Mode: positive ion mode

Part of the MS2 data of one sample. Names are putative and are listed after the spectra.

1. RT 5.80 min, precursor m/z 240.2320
81.070/28.2 (C6H9+)
84.081/14.8 (C5H10N+)
95.085/5.5 (C7H11+)
123.117/100.0 (C9H15+)
124.120/9.6
140.143/35.4 (C9H18N+)
141.144/3.8
203.128/3.3
2. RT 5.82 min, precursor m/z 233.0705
81.894/10.8
90.921/10.1
92.904/11.1
95.049/11.9
102.034/23.4 (C7H4N+)
130.028/48.3
171.149/18.6
180.021/16.2
205.076/100.0 (C14H9N2+)
217.076/31.3
3. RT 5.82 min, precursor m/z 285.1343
124.076/7.2 (C7H10NO+)
217.108/10.7 (C11H13N4O+)
229.108/100.0 (C12H13N4O+)
230.116/12.2 (C12H14N4O+•)
243.120/5.3
252.100/8.4
267.124/29.3 (C15H15N4O+)
268.127/4.6
269.139/7.1
4. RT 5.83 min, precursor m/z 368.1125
149.060/6.7 (C9H9O2+)
176.071/3.7 (C10H10NO2+)
190.086/35.3 (C11H12NO2+ (piece *C1c2cc3c(cc2CCN1C)OCO3))
191.090/10.4
307.060/100.0 (C18H11O5+)
308.063/66.1
309.066/9.3
319.060/17.1 (C19H11O5+)
320.063/12.5
325.070/8.0 (C18H13O6+)
326.074/5.4
337.070/4.9 (C19H13O6+)
338.074/3.6
5. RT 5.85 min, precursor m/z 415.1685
178.032/100.0 (C9H8NOS+)
179.035/8.9
180.032/3.5
310.089/9.2 (C18H16NO2S+)
312.098/7.6
370.110/11.5 (C20H20NO4S+)
6. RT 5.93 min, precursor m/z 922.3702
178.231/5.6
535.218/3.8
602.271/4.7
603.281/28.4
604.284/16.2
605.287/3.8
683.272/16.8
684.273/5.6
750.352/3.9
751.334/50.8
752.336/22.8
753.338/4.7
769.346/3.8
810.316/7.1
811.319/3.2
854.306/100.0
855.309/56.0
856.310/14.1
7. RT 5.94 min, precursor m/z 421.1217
123.024/18.8 (C7H4FO+)
336.182/4.6
403.111/100.0 (C23H17ClFN4+)
404.114/22.9
8. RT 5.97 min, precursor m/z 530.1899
289.108/40.9 (C17H13N4O+ (piece *C(=O)c1ccc(C)c(Nc2nccc(-c3cccnc3)n2)c1))
290.111/6.4
307.118/100.0
308.121/17.3
9. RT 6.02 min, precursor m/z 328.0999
98.984/16.4
116.107/25.7
121.028/5.1 (C7H5O2+)
123.117/7.3
160.075/8.8 (C10H10NO+)
208.079/6.6 (C11H14NOS+)
266.081/14.0 (C16H12NO3+)
280.093/5.3
281.104/100.0 (C17H15NO3+•)
282.108/17.9
313.076/6.7
10. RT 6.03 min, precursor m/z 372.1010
88.022/5.4 (C3H6NS+)
99.055/20.2 (C4H7N2O+)
145.043/7.3 (C5H9N2OS+)
147.041/3.1
156.032/4.4 (C3H10NO4S+)
172.081/5.9
173.035/7.8 (C9H5N2O2+)
183.022/100.0
184.027/4.4
185.021/3.6
190.079/14.9
194.051/4.4
197.038/12.8
197.083/4.4
200.063/10.2
202.075/6.7
213.078/4.1
214.086/4.2
216.056/3.0
225.078/7.2
228.043/14.1
230.063/48.0 (C13H12NOS+)
231.067/6.3
240.065/9.9 (C14H10NO3+)
246.058/8.4 (C13H12NO2S+)
256.042/11.6 (C14H10NO2S+)
270.076/3.2
274.053/7.4 (C14H12NO3S+)
326.095/5.0 (C17H16N3O2S+)
11. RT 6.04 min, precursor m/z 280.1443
122.060/4.2 (C7H8NO+)
250.098/35.1 (C15H12N3O+)
251.101/5.5
265.121/100.0 (C16H15N3O+•)
266.124/16.2
12. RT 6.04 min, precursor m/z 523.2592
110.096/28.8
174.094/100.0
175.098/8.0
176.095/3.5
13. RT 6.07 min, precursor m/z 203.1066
105.070/4.2 (C8H9+)
119.085/25.3 (C9H11+)
143.085/7.8 (C11H11+)
144.091/3.3
145.101/10.9 (C11H13+)
147.080/3.7
147.117/5.6 (C11H15+)
160.088/42.6 (C11H12O+•)
161.091/4.4
173.098/4.1
174.101/6.1
175.111/100.0 (C12H15O+)
176.115/13.2
185.094/7.4
188.083/10.0 (C12H12O2+•)
14. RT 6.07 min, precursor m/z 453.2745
86.096/29.4 (C5H12N+)
162.128/83.2 (C11H16N+)
163.129/9.3
230.190/100.0 (C16H24N+)
231.193/15.9
292.154/21.9 (C16H22NO4+)
293.157/3.8
15. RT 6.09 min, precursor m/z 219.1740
203.143/100.0 (C14H19O+)
204.146/15.8
16. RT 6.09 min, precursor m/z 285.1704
152.082/100.0 (C7H10N3O+)
153.082/8.9
160.112/3.9 (C11H14N+)
178.097/16.9 (C9H12N3O+)
17. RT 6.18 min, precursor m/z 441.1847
113.071/100.0 (C5H9N2O+ (piece *CCN1CCNC1=O))
114.071/4.5 (C6H9FN+)
196.145/3.1
18. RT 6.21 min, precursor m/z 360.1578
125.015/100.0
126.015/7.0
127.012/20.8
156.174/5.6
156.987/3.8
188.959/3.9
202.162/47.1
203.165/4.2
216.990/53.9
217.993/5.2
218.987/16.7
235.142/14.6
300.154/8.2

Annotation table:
1 (240.2320): Ion C15H30NO+, likely [M+H]+ of C15H29NO; structure open.
2 (233.0705): Ion C15H9N2O+, likely [M+H]+ of C15H8N2O; structure open. Confidence 0.91.
Structure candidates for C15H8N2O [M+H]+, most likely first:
  Sampangine, O=C1c2ccccc2-c2nccc3ccnc1c23 0.33
  something else 0.67
3 (285.1343): Best ion formula, uncertain: C15H17N4O2+. Confidence 0.61.
Structure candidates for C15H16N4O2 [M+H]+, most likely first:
  CCC(=O)Nc1nn(C)c2nc3c(C)c(O)ccc3cc12 (in silico) 0.09
  CCC(=O)Nc1nn(C)c2nc3c(C)cc(O)cc3cc12 (in silico) 0.05
  something else 0.86
4 (368.1125): C20H17NO6, seen as [M+H]+. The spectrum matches Bicuculline, CN1CCc2cc3c(cc2C1C1OC(=O)c2c1ccc1c2OCO1)OCO3 (MSI level 2). Belongs to Alkaloids and derivatives / Phthalide isoquinolines.
5 (415.1685): [M+H]+ of Diltiazem (C22H26N2O4S); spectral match. COc1ccc(C2Sc3ccccc3N(CCN(C)C)C(=O)C2OC(C)=O)cc1. Class: Benzothiazepines.
6 (922.3702): Unknown.
7 (421.1217): Level 4: C23H18ClFN4O | [M+H]+.
8 (530.1899): Nilotinib, Cc1cn(-c2cc(NC(=O)c3ccc(C)c(Nc4nccc(-c5cccnc5)n4)c3)cc(C(F)(F)F)c2)cn1; C28H22F3N7O, [M+H]+. No standard was run. Likely class: Benzene and substituted derivatives.
Structure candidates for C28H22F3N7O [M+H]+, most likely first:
  Nilotinib, Cc1cn(-c2cc(NC(=O)c3ccc(C)c(Nc4nccc(-c5cccnc5)n4)c3)cc(C(F)(F)F)c2)cn1 0.96
  something else 0.04
9 (328.0999): Formula C18H17NO3S ([M+H]+), rings plus double bonds: 11. No structure assigned.
10 (372.1010): Ion C18H18N3O4S+, likely [M+H]+ of C18H17N3O4S; structure open.
11 (280.1443): Formula C17H17N3O, ion [M+H]+. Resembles Verubulin (COc1ccc(N(C)c2nc(C)nc3ccccc23)cc1) but not peak for peak; possibly an isomer. Class: Organic nitrogen compounds / Organonitrogen compounds.
12 (523.2592): No confident match or formula.
13 (203.1066): Composition C13H15O2+; not identified further.
14 (453.2745): [M+H]+ of C27H36N2O4: Repaglinide, CCOc1cc(CC(=O)NC(CC(C)C)c2ccccc2N2CCCCC2)ccc1C(=O)O, or an isomer much like it. Likely class: Piperidines. Confidence 1.00.
Structure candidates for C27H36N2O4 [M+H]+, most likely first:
  Repaglinide, CCOc1cc(CC(=O)NC(CC(C)C)c2ccccc2N2CCCCC2)ccc1C(=O)O 0.26
  something else 0.74
15 (219.1740): Ion C15H23O+, likely [M+H]+ of C15H22O; structure open. Confidence 0.93.
Structure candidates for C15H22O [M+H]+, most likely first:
  3,5-Di-tert-butylbenzaldehyde, CC(C)(C)c1cc(C=O)cc(C(C)(C)C)c1 0.31
  something else 0.69
16 (285.1704): Level 2: C16H20N4O | [M+H]+ | c1ccc(N2CCN(c3ccc(OC)nn3)CC2)cc1C. Compound class: Diazinanes.
17 (441.1847): Sertindole, O=C1NCCN1CCN1CCC(c2cn(-c3ccc(F)cc3)c3ccc(Cl)cc23)CC1; C24H26ClFN4O, [M+H]+. No standard was run. Likely class: Pyrroles. Confidence 0.97.
Structure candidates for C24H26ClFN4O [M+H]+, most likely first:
  Sertindole, O=C1NCCN1CCN1CCC(c2cn(-c3ccc(F)cc3)c3ccc(Cl)cc23)CC1 0.97
  something else 0.03
18 (360.1578): No annotation.
